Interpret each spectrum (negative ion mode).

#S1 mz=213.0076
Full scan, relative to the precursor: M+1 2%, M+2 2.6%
strong (>30%): 79.958 80.965 [HO3S- (C5H8O4 lost)] 101.025 [C4H5O3- (CH4O4S lost)] 131.036 [C5H7O4- (H2O3S lost)] 213.007 [C5H9O7S- (precursor)]
medium (5-30%): 74.898 194.999
-> The ion is C5H9O7S-. Estimated probability 0.99. tR 12.7 min. Energy setting: 77.

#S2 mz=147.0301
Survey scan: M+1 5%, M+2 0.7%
strong (>30%): 57.035 [C3H5O- (C2H2O4 lost)] 85.030 [C4H5O2- (CH2O3 lost)] 103.040 [C4H7O3- (CO2 lost)] 129.020 [C5H5O4- (H2O lost)]
medium (5-30%): 101.025 [C4H5O3- (CH2O2 lost)] 147.030 [C5H7O5- (precursor)]
weak (<5%): 94.100
-> 2-Hydroxyglutaric acid, C5H8O5, [M-H]-, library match (level 2). SMILES O=C(O)CCC(O)C(=O)O Alternative with the same formula: 3-Hydroxyglutaric acid (O=C(O)CC(O)CC(=O)O). Belongs to Organic acids and derivatives > Hydroxy acids and derivatives. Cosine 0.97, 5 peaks. tR 12.7 min. Energy setting: 77.

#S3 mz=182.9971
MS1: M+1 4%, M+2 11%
strong (>30%): 79.958 80.965 [HO3S- (C4H6O3 lost)] 85.030 [C4H5O2- (H2O4S lost)] 164.986 [C4H5O5S- (H2O lost)] 182.997 [C4H7O6S- (precursor)]
medium (5-30%): 83.025 120.997 [C3H5O3S- (CH2O3 lost)]
-> Ion C4H7O6S-, likely [M-H]- of C4H8O6S; structure open. Estimated probability 0.98. tR 12.7 min. Energy setting: 77.
Chance of each structure for C4H8O6S [M-H]-: 3-hydroxy-4-sulfobutanoic acid, O=C(O)CC(O)CS(=O)(=O)O, p=0.19 | 2-hydroxy-4-sulfobutanoic acid, O=C(O)C(O)CCS(=O)(=O)O, p=0.18 | O=C(O)CCC(O)S(=O)(=O)O (in silico), p=0.06 | 2-hydroxy-2-methyl-3-sulfopropanoic acid, CC(O)(CS(=O)(=O)O)C(=O)O, p=0.04 | something else, p=0.53

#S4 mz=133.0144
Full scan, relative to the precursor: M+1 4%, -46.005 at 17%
strong (>30%): 71.014 [C3H3O2- (CH2O3 lost)] 115.004 [C4H3O4- (H2O lost)] 133.014 [C4H5O5- (precursor)]
medium (5-30%): 43.019 [C2H3O- (C2H2O4 lost)] 50.074 72.993 [C2HO3- (C2H4O2 lost)] 89.024 [C3H5O3- (CO2 lost)] 95.074 101.977
-> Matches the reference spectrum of Malic acid. Formula C4H6O5, ion [M-H]-, structure C(=O)(O)CC(O)C(=O)O. Isomers are not excluded. Belongs to Organic acids and derivatives > Hydroxy acids and derivatives. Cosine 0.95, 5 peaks. tR 12.7 min. Energy setting: 77.

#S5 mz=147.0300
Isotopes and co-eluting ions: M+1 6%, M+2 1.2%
strong (>30%): 57.035 [C3H5O- (C2H2O4 lost)] 85.029 [C4H5O2- (CH2O3 lost)] 101.025 [C4H5O3- (CH2O2 lost)] 129.020 [C5H5O4- (H2O lost)]
medium (5-30%): 61.988 103.040 [C4H7O3- (CO2 lost)] 147.030 [C5H7O5- (precursor)]
weak (<5%): 102.862
-> Level 2: 2-Hydroxyglutaric acid | C5H8O5 | [M-H]- | O=C(O)CCC(O)C(=O)O Ambiguous: 3-Hydroxyglutaric acid (O=C(O)CC(O)CC(=O)O) fits too. Belongs to Organic acids and derivatives / Hydroxy acids and derivatives. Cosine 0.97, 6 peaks. tR 12.7 min. Energy setting: 77.

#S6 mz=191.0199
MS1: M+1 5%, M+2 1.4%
strong (>30%): 85.030 [C4H5O2- (C2H2O5 lost)] 87.009 [C3H3O3- (C3H4O4 lost)] 111.009 [C5H3O3- (CH4O4 lost)]
medium (5-30%): 57.035 [C3H5O- (C3H2O6 lost)] 123.050 129.020 [C5H5O4- (CH2O3 lost)] 191.021 [C6H7O7- (precursor)]
-> Citric acid, C6H8O7, [M-H]-, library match (level 2). SMILES O=C(O)CC(O)(CC(=O)O)C(=O)O. Compound class: Organic acids and derivatives > Carboxylic acids and derivatives. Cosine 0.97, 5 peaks. tR 12.7 min. Energy setting: 77.

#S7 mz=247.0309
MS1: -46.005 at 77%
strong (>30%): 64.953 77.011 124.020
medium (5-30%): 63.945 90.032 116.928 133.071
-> No confident match or formula. tR 12.7 min. Energy setting: 77.

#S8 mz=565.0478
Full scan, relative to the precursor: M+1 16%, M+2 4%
strong (>30%): 78.959 [O3P-] 323.029 [C9H12N2O9P-]
medium (5-30%): 96.970 [H2O4P-] 111.020 [C4H3N2O2-] 158.926 241.012 [C6H10O8P-] 272.958 [C5H7O9P2-] 384.985 [C9H11N2O11P2- (C6H12O6 lost)]
weak (<5%): 211.001 [C5H8O7P-] 280.023 [C8H11NO8P-] 320.978 [C6H11O11P2-] 402.996 [C9H13N2O12P2- (C6H10O5 lost)]
-> Neutral formula C15H24N2O17P2 ([M-H]-); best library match Uridine diphosphate glucose, SMILES O=c1ccn(C2OC(COP(=O)(O)OP(=O)(O)OC3OC(CO)C(O)C(O)C3O)C(O)C2O)c(=O)[nH]1. No standard was run, so an isomer is possible. (Pyrimidine nucleotides). tR 12.8 min. Energy setting: 77.

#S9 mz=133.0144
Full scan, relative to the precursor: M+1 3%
strong (>30%): 71.014 [C3H3O2- (CH2O3 lost)] 115.004 [C4H3O4- (H2O lost)] 133.015 [C4H5O5- (precursor)]
medium (5-30%): 43.019 [C2H3O- (C2H2O4 lost)] 72.993 [C2HO3- (C2H4O2 lost)] 89.025 [C3H5O3- (CO2 lost)] 108.959
-> [M-H]-, C4H6O5, O=C(O)CC(O)C(=O)O, Malic acid [level 2] Regioisomers cannot be ruled out by MS2. Compound class: Organic acids and derivatives > Hydroxy acids and derivatives. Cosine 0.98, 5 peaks. tR 12.8 min. Energy setting: 77.

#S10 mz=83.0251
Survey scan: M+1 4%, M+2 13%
strong (>30%): 41.015 83.025 [C3H3N2O- (precursor)]
medium (5-30%): 40.007
weak (<5%): 68.002 [C2N2O-•]
-> Ion C3H3N2O-, likely [M-H]- of C3H4N2O; structure open. Estimated probability 0.99. tR 12.8 min. Energy setting: 77.
Chance of each structure for C3H4N2O [M-H]-: N-cyanoacetamide, CC(=O)NC#N, p=0.43 | something else, p=0.57

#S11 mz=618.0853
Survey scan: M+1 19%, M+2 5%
strong (>30%): 78.959 [O3P-] 271.023
medium (5-30%): 96.970 [H2O4P-] 120.970 [C2H2O4P-] 134.048 [C5H4N5-] 346.057
weak (<5%): 158.925 408.010 409.095
-> The ion is C17H26N5O16P2-. Class: Purine nucleotides. Estimated probability 1.00. tR 12.8 min. Energy setting: 77.

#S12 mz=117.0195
strong (>30%): 73.030 [C3H5O2- (CO2 lost)] 99.926 117.020 [C4H5O4- (precursor)]
medium (5-30%): 83.872 99.009 [C4H3O3- (H2O lost)]
-> The ion is C4H5O4-. Estimated probability 1.00. tR 12.8 min. Energy setting: 77.

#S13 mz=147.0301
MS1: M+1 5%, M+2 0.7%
strong (>30%): 57.035 [C3H5O- (C2H2O4 lost)] 61.988 85.030 [C4H5O2- (CH2O3 lost)] 129.020 [C5H5O4- (H2O lost)]
medium (5-30%): 101.025 [C4H5O3- (CH2O2 lost)] 103.040 [C4H7O3- (CO2 lost)] 147.030 [C5H7O5- (precursor)]
weak (<5%): 41.015 107.038
-> Neutral formula C5H8O5 ([M-H]-); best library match 2-Hydroxyglutaric acid, SMILES O=C(O)CCC(O)C(=O)O. A positional isomer or stereoisomer could give the same spectrum. Belongs to Hydroxy acids and derivatives. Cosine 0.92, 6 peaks. tR 12.8 min. Energy setting: 77.

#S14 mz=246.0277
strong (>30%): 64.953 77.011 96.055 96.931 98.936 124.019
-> Not annotated. tR 12.8 min. Energy setting: 77.

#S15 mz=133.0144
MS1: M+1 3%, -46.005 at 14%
strong (>30%): 71.014 [C3H3O2- (CH2O3 lost)] 115.004 [C4H3O4- (H2O lost)] 133.014 [C4H5O5- (precursor)]
medium (5-30%): 43.019 [C2H3O- (C2H2O4 lost)] 53.935 72.993 [C2HO3- (C2H4O2 lost)] 89.025 [C3H5O3- (CO2 lost)]
-> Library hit: Malic acid; C4H6O5; [M-H]-; O=C(O)CC(O)C(=O)O. Isomers are not excluded. Class: Hydroxy acids and derivatives. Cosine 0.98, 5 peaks. tR 12.8 min. Energy setting: 77.

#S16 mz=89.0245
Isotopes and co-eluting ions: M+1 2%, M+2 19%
strong (>30%): 43.019 [C2H3O- (CH2O2 lost)] 89.025 [C3H5O3- (precursor)]
medium (5-30%): 48.969 49.004 68.903
-> The ion is C3H5O3-. Estimated probability 1.00. tR 12.8 min. Energy setting: 77.

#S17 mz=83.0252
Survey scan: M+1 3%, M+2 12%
strong (>30%): 41.015 83.025 [C3H3N2O- (precursor)]
medium (5-30%): 40.007 68.002 [C2N2O-•]
weak (<5%): 41.999 [CNO- (C2H3N lost)] 45.928 79.048
-> Ion C3H3N2O-, likely [M-H]- of C3H4N2O; structure open. Estimated probability 0.97. tR 12.8 min. Energy setting: 77.
Chance of each structure for C3H4N2O [M-H]-: N-cyanoacetamide, CC(=O)NC#N, p=0.43 | something else, p=0.57

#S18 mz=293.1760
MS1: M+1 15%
strong (>30%): 220.147 [C14H20O2-•] 221.155 [C14H21O2- (C3H4O2 lost)] 236.106 [C13H16O4-•]
medium (5-30%): 67.001 86.037 111.999 132.991 176.934 192.116 [C12H16O2-•] 194.097 246.843
-> Level 4: C17H25O4-. tR 12.8 min. Energy setting: 77.

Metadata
Sample origin: Escherichia coli
Acquired on: Thermo Orbitrap Exploris 240
Strain: clinical isolate
Treatment: untreated growth control
Time: 0 h
Material: bacterial cell pellet
Study: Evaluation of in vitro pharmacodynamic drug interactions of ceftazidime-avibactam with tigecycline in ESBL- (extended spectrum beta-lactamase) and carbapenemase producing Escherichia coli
